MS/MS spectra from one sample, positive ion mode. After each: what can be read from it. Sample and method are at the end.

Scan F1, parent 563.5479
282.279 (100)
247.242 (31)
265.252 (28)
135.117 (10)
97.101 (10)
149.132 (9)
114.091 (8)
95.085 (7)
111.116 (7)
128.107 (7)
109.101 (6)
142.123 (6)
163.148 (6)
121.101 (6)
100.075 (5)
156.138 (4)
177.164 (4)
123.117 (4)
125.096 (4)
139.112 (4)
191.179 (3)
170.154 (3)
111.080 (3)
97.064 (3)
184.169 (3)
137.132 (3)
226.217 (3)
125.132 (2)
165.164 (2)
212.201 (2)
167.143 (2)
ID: The ion is C36H71N2O2+. Class: Fatty Acyls. (p = 1.00). RT 25.4 min.
Assigned peaks: 95.085 C7H11+; 97.101 C7H13+; 100.075 C5H10NO+; 109.101 C8H13+; 111.116 C8H15+; 114.091 C6H12NO+; 121.101 C9H13+; 128.107 C7H14NO+; 135.117 C10H15+; 142.123 C8H16NO+; 149.132 C11H17+; 156.138 C9H18NO+; 163.148 C12H19+; 247.242 C18H31+; 265.252 C18H33O+; 282.279 C18H36NO+

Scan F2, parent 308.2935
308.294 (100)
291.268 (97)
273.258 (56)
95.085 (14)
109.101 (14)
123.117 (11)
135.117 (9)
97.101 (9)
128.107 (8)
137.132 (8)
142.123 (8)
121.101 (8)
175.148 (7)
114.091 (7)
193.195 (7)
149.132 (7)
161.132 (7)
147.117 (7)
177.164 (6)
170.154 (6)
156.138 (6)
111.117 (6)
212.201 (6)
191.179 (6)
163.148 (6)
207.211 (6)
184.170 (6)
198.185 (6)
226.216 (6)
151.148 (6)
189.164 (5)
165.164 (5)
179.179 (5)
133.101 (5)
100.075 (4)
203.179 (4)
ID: The ion is C20H38NO+. (p = 0.99). RT 26.9 min.
Assigned peaks: 95.085 C7H11+; 97.101 C7H13+; 100.075 C5H10NO+; 109.101 C8H13+; 111.117 C8H15+; 114.091 C6H12NO+; 121.101 C9H13+; 123.117 C9H15+; 128.107 C7H14NO+; 133.101 C10H13+; 135.117 C10H15+; 137.132 C10H17+; 142.123 C8H16NO+; 147.117 C11H15+; 149.132 C11H17+; 151.148 C11H19+; 156.138 C9H18NO+; 161.132 C12H17+; 163.148 C12H19+; 165.164 C12H21+; 170.154 C10H20NO+; 177.164 C13H21+; 179.179 C13H23+; 184.170 C11H22NO+; 191.179 C14H23+; 193.195 C14H25+; 198.185 C12H24NO+; 207.211 C15H27+; 212.201 C13H26NO+; 226.216 C14H28NO+; 273.258 C20H33+; 291.268 C20H35O+; 308.294 precursor

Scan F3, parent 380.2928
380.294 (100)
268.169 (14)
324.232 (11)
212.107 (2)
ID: Likely formula C26H37NO ([M+H]+, ion C26H38NO+). (p = 0.92). RT 27.1 min.
Assigned peaks: 212.107 C14H14NO+; 268.169 C18H22NO+; 324.232 C22H30NO+; 380.294 precursor
Chance of each structure for C26H37NO [M+H]+: 2-phenyl-N-(2,4,6-tritert-butylphenyl)acetamide, CC(C)(C)c1cc(C(C)(C)C)c(NC(=O)Cc2ccccc2)c(C(C)(C)C)c1: 0.22; Cc1ccc(C(=O)Nc2c(C(C)(C)C)cc(C(C)(C)C)cc2C(C)(C)C)cc1 (in silico): 0.04; something else: 0.74

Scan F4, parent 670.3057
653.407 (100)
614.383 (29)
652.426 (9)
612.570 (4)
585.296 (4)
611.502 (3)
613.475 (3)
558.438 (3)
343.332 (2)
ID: No annotation. RT 28.4 min.

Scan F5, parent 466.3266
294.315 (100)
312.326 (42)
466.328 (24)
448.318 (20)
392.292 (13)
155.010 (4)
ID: Likely formula C23H48NO6P ([M+H]+, ion C23H49NO6P+). Class: Glycerophospholipids. (p = 0.98). RT 26.0 min.
Assigned peaks: 294.315 C20H40N+; 312.326 C20H42NO+; 392.292 C20H43NO4P+; 448.318 C23H47NO5P+; 466.328 precursor

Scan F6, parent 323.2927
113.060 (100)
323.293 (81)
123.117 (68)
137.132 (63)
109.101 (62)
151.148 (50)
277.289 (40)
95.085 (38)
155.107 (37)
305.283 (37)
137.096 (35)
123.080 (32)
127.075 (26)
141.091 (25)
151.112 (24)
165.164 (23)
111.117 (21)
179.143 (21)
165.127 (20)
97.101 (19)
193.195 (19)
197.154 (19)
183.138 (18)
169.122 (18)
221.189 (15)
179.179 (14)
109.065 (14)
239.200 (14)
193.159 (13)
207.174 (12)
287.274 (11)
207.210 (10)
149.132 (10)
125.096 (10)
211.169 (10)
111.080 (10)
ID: Likely formula C21H38O2 ([M+H]+, ion C21H39O2+). (p = 0.81). RT 27.7 min.
Assigned peaks: 95.085 C7H11+; 97.101 C7H13+; 109.065 C7H9O+; 109.101 C8H13+; 111.080 C7H11O+; 111.117 C8H15+; 113.060 C6H9O2+; 123.080 C8H11O+; 123.117 C9H15+; 125.096 C8H13O+; 127.075 C7H11O2+; 137.096 C9H13O+; 137.132 C10H17+; 141.091 C8H13O2+; 149.132 C11H17+; 151.112 C10H15O+; 151.148 C11H19+; 155.107 C9H15O2+; 165.127 C11H17O+; 165.164 C12H21+; 169.122 C10H17O2+; 179.143 C12H19O+; 179.179 C13H23+; 183.138 C11H19O2+; 193.159 C13H21O+; 193.195 C14H25+; 197.154 C12H21O2+; 207.174 C14H23O+; 207.210 C15H27+; 211.169 C13H23O2+; 221.189 C15H25O+; 239.200 C15H27O2+; 277.289 C20H37+; 287.274 C21H35+; 305.283 C21H37O+; 323.293 precursor
Chance of each structure for C21H38O2 [M+H]+: 3-Hexadecyl-5-methylfuran-2(5H)-one, CCCCCCCCCCCCCCCCC1=CC(C)OC1=O: 0.16; something else: 0.84

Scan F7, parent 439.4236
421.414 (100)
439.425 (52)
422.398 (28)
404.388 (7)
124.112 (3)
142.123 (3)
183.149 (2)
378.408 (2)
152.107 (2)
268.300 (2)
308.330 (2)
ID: Likely formula C27H54N2O2 ([M+H]+, ion C27H55N2O2+). (p = 0.94). RT 28.5 min.
Assigned peaks: 404.388 C27H50NO+; 421.414 C27H53N2O+; 422.398 C27H52NO2+; 439.425 precursor

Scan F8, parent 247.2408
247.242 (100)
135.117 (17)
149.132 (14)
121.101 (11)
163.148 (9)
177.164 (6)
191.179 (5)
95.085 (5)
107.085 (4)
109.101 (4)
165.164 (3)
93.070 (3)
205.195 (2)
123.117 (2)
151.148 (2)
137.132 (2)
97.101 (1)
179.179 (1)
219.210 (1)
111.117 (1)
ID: The ion is C18H31+. (p = 1.00). RT 24.4 min.
Assigned peaks: 93.070 C7H9+; 95.085 C7H11+; 97.101 C7H13+; 107.085 C8H11+; 109.101 C8H13+; 121.101 C9H13+; 123.117 C9H15+; 135.117 C10H15+; 137.132 C10H17+; 149.132 C11H17+; 151.148 C11H19+; 163.148 C12H19+; 165.164 C12H21+; 177.164 C13H21+; 179.179 C13H23+; 191.179 C14H23+; 205.195 C15H25+; 247.242 precursor

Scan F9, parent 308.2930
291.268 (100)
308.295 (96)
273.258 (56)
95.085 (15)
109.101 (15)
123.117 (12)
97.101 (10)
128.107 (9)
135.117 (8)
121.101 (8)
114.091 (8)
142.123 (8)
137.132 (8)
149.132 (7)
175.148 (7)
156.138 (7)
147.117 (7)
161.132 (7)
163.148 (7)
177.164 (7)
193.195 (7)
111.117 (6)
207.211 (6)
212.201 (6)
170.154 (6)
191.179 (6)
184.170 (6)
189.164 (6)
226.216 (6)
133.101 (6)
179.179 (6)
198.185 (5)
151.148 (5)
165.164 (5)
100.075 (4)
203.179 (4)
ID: The ion is C20H38NO+. (p = 0.99). RT 25.9 min.
Assigned peaks: 95.085 C7H11+; 97.101 C7H13+; 100.075 C5H10NO+; 109.101 C8H13+; 111.117 C8H15+; 114.091 C6H12NO+; 121.101 C9H13+; 123.117 C9H15+; 128.107 C7H14NO+; 133.101 C10H13+; 135.117 C10H15+; 137.132 C10H17+; 142.123 C8H16NO+; 147.117 C11H15+; 149.132 C11H17+; 151.148 C11H19+; 156.138 C9H18NO+; 161.132 C12H17+; 163.148 C12H19+; 165.164 C12H21+; 170.154 C10H20NO+; 177.164 C13H21+; 179.179 C13H23+; 184.170 C11H22NO+; 191.179 C14H23+; 193.195 C14H25+; 198.185 C12H24NO+; 207.211 C15H27+; 212.201 C13H26NO+; 226.216 C14H28NO+; 273.258 C20H33+; 291.268 C20H35O+; 308.295 precursor

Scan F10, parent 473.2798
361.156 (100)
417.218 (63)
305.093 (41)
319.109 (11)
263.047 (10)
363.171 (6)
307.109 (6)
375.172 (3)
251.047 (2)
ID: Likely formula C28H41O4P ([M+H]+, ion C28H42O4P+). Class: Organic phosphoric acids and derivatives. (p = 0.91). RT 28.7 min.
Assigned peaks: 263.047 C13H12O4P+; 305.093 C16H18O4P+; 307.109 C16H20O4P+; 319.109 C17H20O4P+; 361.156 C20H26O4P+; 363.171 C20H28O4P+; 417.218 C24H34O4P+
Chance of each structure for C28H41O4P [M+H]+: CC(C)(C)c1cc2c(c(C(C)(C)C)c1)OP(=O)(O)Oc1c-2cc(C(C)(C)C)cc1C(C)(C)C: 0.49; CCCc1cc2c(c(C(C)(C)C)c1)OP(=O)(O)Oc1c(cc(CCC)cc1C(C)(C)C)CC2: 0.03; something else: 0.48

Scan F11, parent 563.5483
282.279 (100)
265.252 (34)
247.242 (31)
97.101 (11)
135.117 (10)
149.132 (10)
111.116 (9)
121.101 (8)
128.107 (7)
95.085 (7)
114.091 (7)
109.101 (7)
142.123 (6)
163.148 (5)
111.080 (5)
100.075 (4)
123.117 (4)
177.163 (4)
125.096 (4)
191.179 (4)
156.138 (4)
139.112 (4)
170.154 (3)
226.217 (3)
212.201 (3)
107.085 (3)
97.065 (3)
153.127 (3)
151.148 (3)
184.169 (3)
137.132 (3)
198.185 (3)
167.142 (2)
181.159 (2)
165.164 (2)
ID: The ion is C36H71N2O2+. Class: Fatty Acyls. (p = 1.00). RT 24.3 min.
Assigned peaks: 95.085 C7H11+; 97.101 C7H13+; 100.075 C5H10NO+; 109.101 C8H13+; 111.080 C7H11O+; 111.116 C8H15+; 114.091 C6H12NO+; 121.101 C9H13+; 123.117 C9H15+; 125.096 C8H13O+; 128.107 C7H14NO+; 135.117 C10H15+; 142.123 C8H16NO+; 149.132 C11H17+; 163.148 C12H19+; 177.163 C13H21+; 191.179 C14H23+; 247.242 C18H31+; 265.252 C18H33O+; 282.279 C18H36NO+

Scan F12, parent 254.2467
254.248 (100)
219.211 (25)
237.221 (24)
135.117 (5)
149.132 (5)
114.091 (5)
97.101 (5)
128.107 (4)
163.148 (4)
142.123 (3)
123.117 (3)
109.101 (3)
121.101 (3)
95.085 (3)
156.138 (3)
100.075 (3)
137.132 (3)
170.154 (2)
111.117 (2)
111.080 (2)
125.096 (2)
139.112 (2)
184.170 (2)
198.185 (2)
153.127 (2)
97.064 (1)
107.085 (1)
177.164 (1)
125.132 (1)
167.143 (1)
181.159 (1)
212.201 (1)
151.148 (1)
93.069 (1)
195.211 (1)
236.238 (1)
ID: The ion is C16H32NO+. Class: Fatty Acyls. (p = 1.00). RT 28.4 min.
Assigned peaks: 95.085 C7H11+; 97.064 C6H9O+; 97.101 C7H13+; 100.075 C5H10NO+; 107.085 C8H11+; 109.101 C8H13+; 111.080 C7H11O+; 111.117 C8H15+; 114.091 C6H12NO+; 121.101 C9H13+; 123.117 C9H15+; 125.096 C8H13O+; 125.132 C9H17+; 128.107 C7H14NO+; 135.117 C10H15+; 137.132 C10H17+; 139.112 C9H15O+; 142.123 C8H16NO+; 153.127 C10H17O+; 156.138 C9H18NO+; 167.143 C11H19O+; 170.154 C10H20NO+; 177.164 C13H21+; 181.159 C12H21O+; 184.170 C11H22NO+; 198.185 C12H24NO+; 219.211 C16H27+; 237.221 C16H29O+; 254.248 precursor

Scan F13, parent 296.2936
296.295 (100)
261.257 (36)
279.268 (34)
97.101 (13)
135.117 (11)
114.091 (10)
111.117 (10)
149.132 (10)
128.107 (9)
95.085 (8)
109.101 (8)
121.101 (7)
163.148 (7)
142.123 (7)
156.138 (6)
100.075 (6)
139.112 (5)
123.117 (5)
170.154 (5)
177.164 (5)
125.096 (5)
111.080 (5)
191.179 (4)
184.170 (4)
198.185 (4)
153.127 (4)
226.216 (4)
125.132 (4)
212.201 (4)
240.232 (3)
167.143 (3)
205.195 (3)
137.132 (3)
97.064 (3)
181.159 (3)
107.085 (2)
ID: The ion is C19H38NO+. Class: Fatty Acyls. (p = 1.00). RT 27.9 min.
Assigned peaks: 95.085 C7H11+; 97.064 C6H9O+; 97.101 C7H13+; 100.075 C5H10NO+; 107.085 C8H11+; 109.101 C8H13+; 111.080 C7H11O+; 111.117 C8H15+; 114.091 C6H12NO+; 121.101 C9H13+; 123.117 C9H15+; 125.096 C8H13O+; 125.132 C9H17+; 128.107 C7H14NO+; 135.117 C10H15+; 137.132 C10H17+; 139.112 C9H15O+; 142.123 C8H16NO+; 149.132 C11H17+; 153.127 C10H17O+; 156.138 C9H18NO+; 167.143 C11H19O+; 170.154 C10H20NO+; 181.159 C12H21O+; 184.170 C11H22NO+; 198.185 C12H24NO+; 212.201 C13H26NO+; 226.216 C14H28NO+; 240.232 C15H30NO+; 261.257 C19H33+; 279.268 C19H35O+; 296.295 precursor

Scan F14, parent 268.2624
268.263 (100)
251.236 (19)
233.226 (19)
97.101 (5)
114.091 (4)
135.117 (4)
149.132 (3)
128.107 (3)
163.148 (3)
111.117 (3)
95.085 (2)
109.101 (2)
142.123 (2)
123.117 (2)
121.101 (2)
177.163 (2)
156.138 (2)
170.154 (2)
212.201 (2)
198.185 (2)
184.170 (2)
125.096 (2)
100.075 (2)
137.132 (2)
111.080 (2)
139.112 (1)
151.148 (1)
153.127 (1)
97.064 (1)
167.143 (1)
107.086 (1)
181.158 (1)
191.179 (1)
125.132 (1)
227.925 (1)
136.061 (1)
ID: The ion is C17H34NO+. (p = 0.98). RT 26.1 min.
Assigned peaks: 95.085 C7H11+; 97.064 C6H9O+; 97.101 C7H13+; 100.075 C5H10NO+; 107.086 C8H11+; 109.101 C8H13+; 111.080 C7H11O+; 111.117 C8H15+; 114.091 C6H12NO+; 121.101 C9H13+; 123.117 C9H15+; 125.096 C8H13O+; 128.107 C7H14NO+; 135.117 C10H15+; 137.132 C10H17+; 139.112 C9H15O+; 142.123 C8H16NO+; 151.148 C11H19+; 153.127 C10H17O+; 156.138 C9H18NO+; 167.143 C11H19O+; 170.154 C10H20NO+; 181.158 C12H21O+; 184.170 C11H22NO+; 191.179 C14H23+; 198.185 C12H24NO+; 212.201 C13H26NO+; 233.226 C17H29+; 251.236 C17H31O+; 268.263 precursor

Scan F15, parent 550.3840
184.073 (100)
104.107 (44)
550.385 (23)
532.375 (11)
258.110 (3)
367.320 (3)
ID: Lipid: LPC 20:1 (C28H56NO7P, [M+H]+). RT 24.2 min.
Assigned peaks: 104.107 C5H14NO+; 184.073 C5H15NO4P+; 532.375 C28H55NO6P+; 550.385 precursor

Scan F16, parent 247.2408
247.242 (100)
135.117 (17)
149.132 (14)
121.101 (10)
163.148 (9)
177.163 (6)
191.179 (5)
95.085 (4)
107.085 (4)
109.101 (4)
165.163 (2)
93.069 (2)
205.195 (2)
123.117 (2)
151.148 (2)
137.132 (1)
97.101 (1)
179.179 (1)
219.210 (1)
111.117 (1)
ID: The ion is C18H31+. (p = 1.00). RT 25.4 min.
Assigned peaks: 93.069 C7H9+; 95.085 C7H11+; 97.101 C7H13+; 107.085 C8H11+; 109.101 C8H13+; 121.101 C9H13+; 123.117 C9H15+; 135.117 C10H15+; 137.132 C10H17+; 149.132 C11H17+; 151.148 C11H19+; 163.148 C12H19+; 165.163 C12H21+; 177.163 C13H21+; 179.179 C13H23+; 191.179 C14H23+; 205.195 C15H25+; 247.242 precursor

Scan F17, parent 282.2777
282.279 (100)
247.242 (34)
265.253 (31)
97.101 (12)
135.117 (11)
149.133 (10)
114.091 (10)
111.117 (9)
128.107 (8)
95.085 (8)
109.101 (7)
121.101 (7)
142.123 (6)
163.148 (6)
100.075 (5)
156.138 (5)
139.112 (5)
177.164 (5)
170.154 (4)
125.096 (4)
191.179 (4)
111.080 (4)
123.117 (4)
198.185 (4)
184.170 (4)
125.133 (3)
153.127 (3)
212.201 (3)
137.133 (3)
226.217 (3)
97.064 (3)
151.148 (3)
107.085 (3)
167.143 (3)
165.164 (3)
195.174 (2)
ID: The ion is C18H36NO+. Class: Fatty Acyls. (p = 1.00). RT 26.1 min.
Assigned peaks: 95.085 C7H11+; 97.064 C6H9O+; 97.101 C7H13+; 100.075 C5H10NO+; 107.085 C8H11+; 109.101 C8H13+; 111.080 C7H11O+; 111.117 C8H15+; 114.091 C6H12NO+; 121.101 C9H13+; 123.117 C9H15+; 125.096 C8H13O+; 125.133 C9H17+; 128.107 C7H14NO+; 135.117 C10H15+; 137.133 C10H17+; 139.112 C9H15O+; 142.123 C8H16NO+; 149.133 C11H17+; 151.148 C11H19+; 153.127 C10H17O+; 156.138 C9H18NO+; 165.164 C12H21+; 167.143 C11H19O+; 170.154 C10H20NO+; 184.170 C11H22NO+; 195.174 C13H23O+; 198.185 C12H24NO+; 212.201 C13H26NO+; 226.217 C14H28NO+; 247.242 C18H31+; 265.253 C18H33O+; 282.279 precursor

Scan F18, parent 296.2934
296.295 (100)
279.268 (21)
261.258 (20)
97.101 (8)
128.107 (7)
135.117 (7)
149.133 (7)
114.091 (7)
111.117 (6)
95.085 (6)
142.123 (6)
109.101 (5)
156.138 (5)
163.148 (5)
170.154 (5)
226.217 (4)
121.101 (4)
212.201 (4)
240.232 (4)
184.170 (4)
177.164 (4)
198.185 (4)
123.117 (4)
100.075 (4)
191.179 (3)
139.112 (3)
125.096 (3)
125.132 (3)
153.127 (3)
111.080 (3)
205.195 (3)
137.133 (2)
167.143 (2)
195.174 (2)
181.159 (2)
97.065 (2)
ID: The ion is C19H38NO+. (p = 1.00). RT 26.8 min.
Assigned peaks: 95.085 C7H11+; 97.065 C6H9O+; 97.101 C7H13+; 100.075 C5H10NO+; 109.101 C8H13+; 111.080 C7H11O+; 111.117 C8H15+; 114.091 C6H12NO+; 121.101 C9H13+; 123.117 C9H15+; 125.096 C8H13O+; 125.132 C9H17+; 128.107 C7H14NO+; 135.117 C10H15+; 137.133 C10H17+; 139.112 C9H15O+; 142.123 C8H16NO+; 149.133 C11H17+; 153.127 C10H17O+; 156.138 C9H18NO+; 167.143 C11H19O+; 170.154 C10H20NO+; 181.159 C12H21O+; 184.170 C11H22NO+; 195.174 C13H23O+; 198.185 C12H24NO+; 212.201 C13H26NO+; 226.217 C14H28NO+; 240.232 C15H30NO+; 261.258 C19H33+; 279.268 C19H35O+; 296.295 precursor

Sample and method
Organism: Homo sapiens
Acquired on: LTQ Orbitrap Velos
Time: 12 hours
Material: Calu-3 2B4 cells
Method: lipidomics, positive mode
Treatment: icMERS-CoV infection
Data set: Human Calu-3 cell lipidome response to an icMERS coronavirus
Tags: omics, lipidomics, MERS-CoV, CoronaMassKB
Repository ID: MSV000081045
